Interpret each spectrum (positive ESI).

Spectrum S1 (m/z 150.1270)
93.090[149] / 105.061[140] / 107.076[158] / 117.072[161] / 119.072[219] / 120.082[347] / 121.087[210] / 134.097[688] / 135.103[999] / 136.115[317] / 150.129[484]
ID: Ion formula C10H16N+; adduct and structure open. Likely class: Pyridines and derivatives. Confidence 1.00. Eluted at 1.0 min.
Peaks:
  150.129 C10H16N+ precursor
  134.097 C9H12N+ loss of CH4
  120.082 C8H10N+ loss of C2H6

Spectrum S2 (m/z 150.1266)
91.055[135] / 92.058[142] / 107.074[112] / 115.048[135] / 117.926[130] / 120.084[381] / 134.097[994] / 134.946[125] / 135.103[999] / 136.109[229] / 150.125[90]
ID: Ion formula C10H16N+; adduct and structure open. Likely class: Pyridines and derivatives. Confidence 1.00. Eluted at 2.1 min.
Peaks:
  134.097 C9H12N+ loss of CH4
  91.055 C7H7+ loss of C3H9N

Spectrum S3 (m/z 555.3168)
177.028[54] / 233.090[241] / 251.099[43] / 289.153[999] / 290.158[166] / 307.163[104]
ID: Ion formula C24H54NaO8P2+; adduct and structure open. Likely class: Organic phosphoric acids and derivatives. Confidence 0.98. Eluted at 6.2 min.
Peaks:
  233.090 C8H19NaO4P+
  177.028 C4H11NaO4P+

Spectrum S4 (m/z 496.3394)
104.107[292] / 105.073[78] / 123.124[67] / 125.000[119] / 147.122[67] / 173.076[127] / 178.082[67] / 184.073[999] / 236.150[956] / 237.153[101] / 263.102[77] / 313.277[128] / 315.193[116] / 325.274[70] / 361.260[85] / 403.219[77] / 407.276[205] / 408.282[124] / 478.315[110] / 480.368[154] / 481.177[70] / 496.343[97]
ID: Ion formula C24H51NO7P+; adduct and structure open. Likely class: Glycerophospholipids. Confidence 0.97. Eluted at 6.3 min.
Peaks:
  496.343 C24H51NO7P+ precursor
  408.282 C20H43NO5P+ loss of C4H8O2
  325.274 C20H37O3+
  315.193 C13H32O6P+
  263.102 C11H20O5P+
  125.000 C2H6O4P+
  104.107 C5H14NO+

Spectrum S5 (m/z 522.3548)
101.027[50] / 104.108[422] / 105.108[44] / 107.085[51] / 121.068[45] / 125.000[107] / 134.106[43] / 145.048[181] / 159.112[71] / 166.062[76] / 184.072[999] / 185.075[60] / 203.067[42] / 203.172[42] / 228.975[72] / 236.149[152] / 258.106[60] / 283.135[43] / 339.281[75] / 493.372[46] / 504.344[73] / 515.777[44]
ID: Ion formula C26H53NO7P+; adduct and structure open. Likely class: Glycerophospholipids. Confidence 0.99. Eluted at 6.4 min.
Peaks:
  504.344 C26H51NO6P+ loss of H2O
  184.072 C5H15NO4P+
  166.062 C5H13NO3P+
  145.048 C6H9O4+
  125.000 C2H6O4P+
  107.085 C8H11+
  104.108 C5H14NO+

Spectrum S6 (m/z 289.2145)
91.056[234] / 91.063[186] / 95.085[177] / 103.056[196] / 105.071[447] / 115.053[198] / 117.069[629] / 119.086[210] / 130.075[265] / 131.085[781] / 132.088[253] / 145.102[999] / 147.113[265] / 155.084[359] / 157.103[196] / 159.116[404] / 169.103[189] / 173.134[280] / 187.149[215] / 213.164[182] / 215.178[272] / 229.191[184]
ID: Ion formula C19H29O2+; adduct and structure open. Confidence 0.95. Eluted at 7.0 min.
Peaks:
  215.178 C16H23+ loss of C3H6O2
  213.164 C16H21+ loss of C3H8O2
  187.149 C14H19+
  173.134 C13H17+
  159.116 C12H15+
  155.084 C12H11+
  145.102 C11H13+
  131.085 C10H11+
  119.086 C9H11+
  117.069 C9H9+
  115.053 C9H7+
  105.071 C8H9+
  95.085 C7H11+

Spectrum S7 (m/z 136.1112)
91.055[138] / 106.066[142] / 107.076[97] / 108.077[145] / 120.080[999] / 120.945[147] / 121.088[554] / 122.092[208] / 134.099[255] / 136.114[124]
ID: Ion formula C9H14N+; adduct and structure open. Likely class: Pyridines and derivatives. Confidence 1.00. Eluted at 8.3 min.
Peaks:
  120.080 C8H10N+ loss of CH4
  106.066 C7H8N+ loss of C2H6
  91.055 C7H7+ loss of C2H7N

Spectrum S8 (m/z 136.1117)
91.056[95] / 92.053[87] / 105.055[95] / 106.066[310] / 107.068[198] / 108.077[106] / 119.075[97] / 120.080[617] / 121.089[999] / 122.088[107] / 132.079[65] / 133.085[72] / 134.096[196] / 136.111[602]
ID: Ion formula C9H14N+; adduct and structure open. Likely class: Pyridines and derivatives. Confidence 1.00. Eluted at 9.4 min.
Peaks:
  136.111 C9H14N+ precursor
  120.080 C8H10N+ loss of CH4
  106.066 C7H8N+ loss of C2H6
  91.056 C7H7+ loss of C2H7N

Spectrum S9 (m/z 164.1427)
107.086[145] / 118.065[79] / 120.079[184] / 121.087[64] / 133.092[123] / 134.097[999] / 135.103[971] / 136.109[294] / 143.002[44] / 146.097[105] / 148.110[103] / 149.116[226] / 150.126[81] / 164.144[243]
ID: Likely formula C11H17N ([M+H]+, ion C11H18N+). Likely class: Pyridines and derivatives. Confidence 0.98. Eluted at 9.7 min.
Peaks:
  164.144 C11H18N+ precursor
  150.126 C10H16N+ loss of CH2
  134.097 C9H12N+ loss of C2H6
  120.079 C8H10N+ loss of C3H8
  107.086 C8H11+ loss of C3H7N

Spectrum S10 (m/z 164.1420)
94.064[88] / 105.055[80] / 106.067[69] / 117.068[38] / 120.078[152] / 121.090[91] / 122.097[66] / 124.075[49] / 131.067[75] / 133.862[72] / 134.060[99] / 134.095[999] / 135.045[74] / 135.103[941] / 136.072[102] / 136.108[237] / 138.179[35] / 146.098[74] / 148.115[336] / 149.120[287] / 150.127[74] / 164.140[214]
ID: Likely formula C11H17N ([M+H]+, ion C11H18N+). Likely class: Pyridines and derivatives. Confidence 0.98. Eluted at 10.2 min.
Peaks:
  150.127 C10H16N+ loss of CH2
  134.095 C9H12N+ loss of C2H6
  122.097 C8H12N+ loss of C3H6
  94.064 C6H8N+ loss of C5H10

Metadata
Species named by the depositors: Scleractinia
Mass spectrometer: maXis
Preparation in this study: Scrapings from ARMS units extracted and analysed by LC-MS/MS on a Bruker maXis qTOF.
Method: maXis qTOF LC-MS
Setting: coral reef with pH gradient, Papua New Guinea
Material: ARMS unit scrapings
Title: Papua New Guinea pH gradient ARMS
